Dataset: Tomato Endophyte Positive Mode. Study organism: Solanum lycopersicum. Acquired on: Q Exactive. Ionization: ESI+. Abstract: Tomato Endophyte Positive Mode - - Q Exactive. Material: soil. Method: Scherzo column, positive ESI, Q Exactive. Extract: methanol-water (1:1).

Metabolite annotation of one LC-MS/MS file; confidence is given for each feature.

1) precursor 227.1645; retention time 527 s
107.0857 = 100 C8H11+; 93.0700 = 44 C7H9+; 95.0857 = 43 C7H11+; 81.0701 = 43 C6H9+; 109.1013 = 37 C8H13+; 191.1432 = 37 C13H19O+; 121.1013 = 35 C9H13+; 173.1328 = 35 C13H17+; 79.0545 = 33 C6H7+; 135.0806 = 30; 125.0963 = 28 C8H13O+; 97.1013 = 26 C7H13+; 151.1120 = 25 C10H15O+; 163.1484 = 23 C12H19+; 71.0495 = 22 C4H7O+; 149.1327 = 21 C11H17+; 111.0806 = 20 C7H11O+; 147.1170 = 19 C11H15+
Best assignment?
Composition C13H23O3+; not identified further. Estimated probability 1.00.

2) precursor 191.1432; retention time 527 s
191.1433 = 100 precursor; 173.1329 = 46 C13H17+; 107.0857 = 40 C8H11+; 133.1014 = 37 C10H13+; 131.0857 = 30 C10H11+; 135.0806 = 26 C9H11O+; 121.1013 = 25 C9H13+; 95.0857 = 20 C7H11+; 105.0701 = 20 C8H9+; 93.0700 = 20 C7H9+; 121.0650 = 20 C8H9O+; 149.0964 = 19 C10H13O+; 145.1014 = 18 C11H13+; 103.0544 = 16 C8H7+; 163.0758 = 15; 147.1170 = 14 C11H15+; 81.0702 = 14 C6H9+; 119.0857 = 14 C9H11+
What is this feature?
Composition C13H19O+; not identified further. Estimated probability 1.00. May be an in-source fragment of 1.

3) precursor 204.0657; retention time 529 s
162.0553 = 100 C9H8NO2+; 204.0659 = 35 precursor; 190.0501 = 19 C10H8NO3+
What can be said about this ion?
Ion C11H10NO3+, likely [M+H]+ of C11H9NO3; structure open. Estimated probability 0.98.
Chance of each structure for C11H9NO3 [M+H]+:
methyl 4-oxo-1H-quinoline-2-carboxylate, COC(=O)c1cc(=O)c2ccccc2[nH]1 (25%)
none of these (75%)

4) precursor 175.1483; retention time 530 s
175.1484 = 100 precursor; 119.0858 = 69 C9H11+; 133.1014 = 58 C10H13+; 91.0544 = 27 C7H7+; 105.0701 = 18 C8H9+; 119.0494 = 14; 147.1171 = 10 C11H15+; 147.0442 = 8; 81.0701 = 5 C6H9+; 107.0858 = 4 C8H11+; 95.0856 = 4 C7H11+; 160.0524 = 3; 145.1012 = 3 C11H13+; 131.0859 = 3; 83.0858 = 3; 160.1250 = 3; 93.0700 = 2; 147.0808 = 2
Best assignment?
Composition C13H19+; not identified further. Estimated probability 1.00.
Chance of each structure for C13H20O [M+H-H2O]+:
2,5,5-trimethyl-1,3,6,7-tetrahydronaphthalen-2-ol, CC1(O)CC=C2C(=CCCC2(C)C)C1 (12%)
CC1=CC2=CC(O)CC(C)(C)C2CC1 (in silico) (3%)
none of these (85%)

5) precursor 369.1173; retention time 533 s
207.0657 = 100 C11H11O4+; 175.0394 = 59 C10H7O3+; 119.0494 = 29 C8H7O+; 147.0444 = 29 C9H7O2+; 351.1083 = 20 C17H19O8+; 81.0338 = 17 C5H5O+; 91.0544 = 13 C7H7+; 109.0287 = 7 C6H5O2+; 85.0287 = 5 C4H5O2+; 137.0600 = 5 C8H9O2+; 127.0393 = 3; 323.0557 = 3
What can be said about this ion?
Composition C17H21O9+; not identified further. Estimated probability 1.00.

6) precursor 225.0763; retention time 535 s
207.0657 = 100 C11H11O4+; 175.0394 = 97 C10H7O3+; 119.0494 = 66 C8H7O+; 147.0443 = 61 C9H7O2+ coumaroyl acylium; 91.0544 = 39 C7H7+ benzyl/tropylium; 192.0420 = 34 C10H8O4+•; 164.0473 = 6; 179.0705 = 6 C10H11O3+; 157.0401 = 5; 149.0235 = 4 C8H5O3+; 118.0415 = 3; 95.0493 = 3 C6H7O+
What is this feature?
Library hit: Sinapic acid; C11H12O5; [M+H]+; COc1cc(C=CC(=O)O)cc(OC)c1O.

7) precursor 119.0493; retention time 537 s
91.0544 = 100 C7H7+; 119.0494 = 58 precursor; 117.0701 = 5; 102.0916 = 4
Annotation?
Composition C8H7O+; not identified further. Estimated probability 1.00. May be an in-source fragment of 5.

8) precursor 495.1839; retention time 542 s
495.1848 = 100 precursor; 451.1946 = 33 C21H32NaO9+; 409.1840 = 10 C19H30NaO8+; 247.1307 = 4 C13H20NaO3+; 433.1839 = 3 C21H30NaO8+; 271.0426 = 3 C9H12NaO8+; 289.0536 = 3 C9H14NaO9+; 227.0537 = 2 C8H12NaO6+; 477.1205 = 2; 127.0389 = 2 C6H7O3+; 245.0636 = 1 C8H14NaO7+; 165.0914 = 1; 391.1726 = 1; 299.0554 = 1; 185.0415 = 1
Best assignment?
Ion C22H32NaO11+, likely [M+Na]+ of C22H32O11; structure open. Estimated probability 0.92.

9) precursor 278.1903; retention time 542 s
278.1905 = 100 precursor; 91.0544 = 45 C7H7+ benzyl/tropylium; 105.0701 = 37 C8H9+; 233.1329 = 37 C18H17+; 117.0701 = 33 C9H9+; 191.0858 = 22 C15H11+; 218.1096 = 12 C17H14+•; 84.0811 = 12 C5H10N+; 205.1016 = 11 C16H13+ (piece *C=C1c2ccccc2CCc2ccccc21); 155.0858 = 11 C12H11+; 178.0780 = 5 C14H10+•; 179.0859 = 5 C14H11+; 204.0938 = 4; 129.0699 = 4 C10H9+; 203.0859 = 4; 193.1015 = 3 C15H13+; 192.0942 = 2; 141.0699 = 2 C11H9+
Which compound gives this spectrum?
C20H23N, seen as [M+H]+. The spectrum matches Amitriptyline, CN(C)CCC=C1c2ccccc2CCc2ccccc21 (MSI level 2).

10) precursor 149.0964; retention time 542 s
149.0965 = 100 precursor; 121.1014 = 27 C9H13+; 93.0701 = 26 C7H9+; 91.0544 = 20 C7H7+; 105.0701 = 15 C8H9+; 121.0649 = 12 C8H9O+; 131.0858 = 11 C10H11+; 107.0857 = 11 C8H11+; 79.0546 = 7 C6H7+; 103.0544 = 5 C8H7+; 95.0493 = 5 C6H7O+; 116.0622 = 5 C9H8+•; 123.0807 = 4 C8H11O+; 119.0857 = 4 C9H11+; 81.0702 = 4 C6H9+; 109.0650 = 3 C7H9O+; 106.0416 = 3; 129.0701 = 2
Identity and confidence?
Composition C10H13O+; not identified further. Estimated probability 1.00.

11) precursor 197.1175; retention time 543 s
179.1070 = 100 C11H15O2+; 197.1176 = 76 precursor; 133.1014 = 65 C10H13+; 135.1170 = 59 C10H15+; 107.0857 = 59 C8H11+; 161.0965 = 35 C11H13O+; 105.0701 = 19 C8H9+; 93.0701 = 18 C7H9+; 91.0544 = 10 C7H7+; 137.0963 = 8 C9H13O+; 119.0857 = 7 C9H11+; 95.0493 = 7 C6H7O+; 109.1014 = 7 C8H13+; 151.1121 = 6 C10H15O+; 121.0650 = 6 C8H9O+; 109.0650 = 6 C7H9O+; 113.0599 = 5 C6H9O2+; 81.0702 = 4 C6H9+
What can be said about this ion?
[M+H]+ of Loliolide (C11H16O3); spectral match. CC1(C)CC(O)CC2(C)OC(=O)C=C12. Class: Benzofurans.

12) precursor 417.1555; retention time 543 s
167.0706 = 100 C9H11O3+; 181.0499 = 21 C9H9O4+; 417.1556 = 21 precursor; 173.0601 = 18 C11H9O2+; 387.1447 = 11 C21H23O7+; 145.0651 = 9 C10H9O+; 233.0813 = 8 C13H13O4+; 117.0701 = 5 C9H9+; 235.0969 = 4; 205.0865 = 4; 123.0442 = 3
What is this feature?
Composition C22H25O8+; not identified further. Class: Furanoid lignans. Estimated probability 0.99.
Chance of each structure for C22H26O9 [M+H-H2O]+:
Ciwujiatone, COc1cc(C(=O)C2COC(c3cc(OC)c(O)c(OC)c3)C2CO)cc(OC)c1O (22%)
none of these (78%)

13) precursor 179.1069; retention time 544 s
179.1070 = 100 precursor; 133.1014 = 67 C10H13+; 107.0857 = 35 C8H11+; 161.0965 = 27 C11H13O+; 147.0343 = 27; 105.0701 = 22 C8H9+; 93.0701 = 15 C7H9+; 91.0544 = 15 C7H7+; 119.0396 = 10; 117.0338 = 9 C8H5O+; 145.0287 = 8; 119.0858 = 8 C9H11+; 95.0857 = 8 C7H11+; 119.0494 = 7 C8H7O+; 109.1015 = 7 C8H13+; 89.0388 = 7 C7H5+; 81.0702 = 6 C6H9+; 137.0964 = 6 C9H13O+
Which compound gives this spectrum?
Composition C11H15O2+; not identified further. Estimated probability 1.00. Possibly an in-source product of 11.

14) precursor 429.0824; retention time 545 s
299.0550 = 100 C16H11O6+; 411.0720 = 77 C21H15O9+; 90.0552 = 28; 287.0552 = 18 C15H11O6+; 327.0503 = 17 C17H11O7+; 311.0550 = 13 C17H11O6+; 313.0342 = 12 C16H9O7+; 429.0787 = 12 precursor; 337.0710 = 11 C19H13O6+; 313.0708 = 10 C17H13O6+; 369.0613 = 10 C19H13O8+; 329.0659 = 10 C17H13O7+; 365.0662 = 8 C20H13O7+; 165.0184 = 7 C8H5O4+; 323.0558 = 6 C18H11O6+; 393.0605 = 6 C21H13O8+; 275.2007 = 6; 327.0871 = 6 C18H15O6+
Which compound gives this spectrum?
Composition C21H17O10+; not identified further. Class: Flavonoids. Estimated probability 1.00.

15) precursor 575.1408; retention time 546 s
411.0721 = 100 C21H15O9+; 429.0827 = 77 C21H17O10+; 299.0551 = 74 C16H11O6+; 327.0502 = 22 C17H11O7+; 85.0286 = 22 C4H5O2+; 325.0351 = 20 C17H9O7+; 369.0615 = 19 C19H13O8+; 311.0550 = 16 C17H11O6+; 71.0496 = 14 C4H7O+; 313.0708 = 14 C17H13O6+; 329.0659 = 13 C17H13O7+; 315.0497 = 12 C16H11O7+; 337.0710 = 12 C19H13O6+; 287.0552 = 11 C15H11O6+; 365.0665 = 11 C20H13O7+; 339.0511 = 10 C18H11O7+; 313.0341 = 10 C16H9O7+; 323.0556 = 9 C18H11O6+
What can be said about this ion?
Ion C27H27O14+, likely [M+H]+ of C27H26O14; structure open. Estimated probability 0.98.

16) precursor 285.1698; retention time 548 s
147.1171 = 100 C11H15+; 81.0702 = 83 C6H9+; 165.1278 = 54 C11H17O+; 285.1698 = 44 precursor; 105.0701 = 38 C8H9+; 123.1170 = 36 C9H15+; 119.0858 = 30 C9H11+; 95.0857 = 29 C7H11+; 167.0819 = 26; 197.0925 = 24; 121.1015 = 24 C9H13+; 91.0544 = 24 C7H7+; 125.0712 = 17; 107.0857 = 17 C8H11+; 93.0701 = 14 C7H9+; 121.0762 = 14; 79.0545 = 14 C6H7+; 198.1002 = 13
Best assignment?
Level 3: related to FA 12:2;O2, with +C3H4O (+56.0262 Da). So [M+H]+ of C15H24O5. The link is tentative.

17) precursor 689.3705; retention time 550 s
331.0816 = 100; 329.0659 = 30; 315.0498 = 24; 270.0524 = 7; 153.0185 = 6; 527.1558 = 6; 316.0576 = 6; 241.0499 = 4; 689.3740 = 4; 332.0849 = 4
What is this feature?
Not annotated.

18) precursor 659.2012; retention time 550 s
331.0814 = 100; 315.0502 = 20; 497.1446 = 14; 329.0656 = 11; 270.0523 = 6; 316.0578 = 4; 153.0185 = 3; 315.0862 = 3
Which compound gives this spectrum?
Unknown.

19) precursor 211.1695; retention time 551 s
109.1013 = 100 C8H13+; 135.1169 = 63 C10H15+; 95.0856 = 48 C7H11+; 119.0857 = 31; 81.0701 = 30 C6H9+; 175.1483 = 28 C13H19+; 133.1013 = 27 C10H13+; 81.0337 = 26 C5H5O+; 83.0493 = 26 C5H7O+; 107.0856 = 25 C8H11+; 137.0962 = 22 C9H13O+; 193.1589 = 21 C13H21O+; 167.0705 = 21; 123.0805 = 20 C8H11O+; 83.0857 = 18 C6H11+; 121.1013 = 17 C9H13+; 93.0700 = 16 C7H9+; 95.0492 = 15 C6H7O+
Which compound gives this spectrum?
Composition C13H23O2+; not identified further. Estimated probability 1.00.

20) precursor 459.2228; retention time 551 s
109.1014 = 100 C8H13+; 211.1696 = 92 C13H23O2+; 135.1170 = 86 C10H15+; 193.1591 = 76 C13H21O+; 175.1485 = 71 C13H19+; 95.0857 = 34 C7H11+; 119.0849 = 30 C9H11+; 133.1014 = 26 C10H13+; 137.0963 = 24 C9H13O+; 118.0864 = 24; 121.1014 = 19 C9H13+; 123.0805 = 17 C8H11O+; 107.0856 = 17 C8H11+; 151.1485 = 15 C11H19+; 81.0702 = 14 C6H9+; 123.1170 = 12 C9H15+; 85.0287 = 12 C4H5O2+; 149.1329 = 11 C11H17+
What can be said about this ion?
Ion C22H35O10+, likely [M+H]+ of C22H34O10; structure open. Class: Fatty Acyls. Estimated probability 0.94.
Chance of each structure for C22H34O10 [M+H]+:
CC1=CC(=O)CC(C)(C)C1CCC(C)OC1OC(COC(=O)CC(=O)O)C(O)C(O)C1O (51%)
none of these (49%)
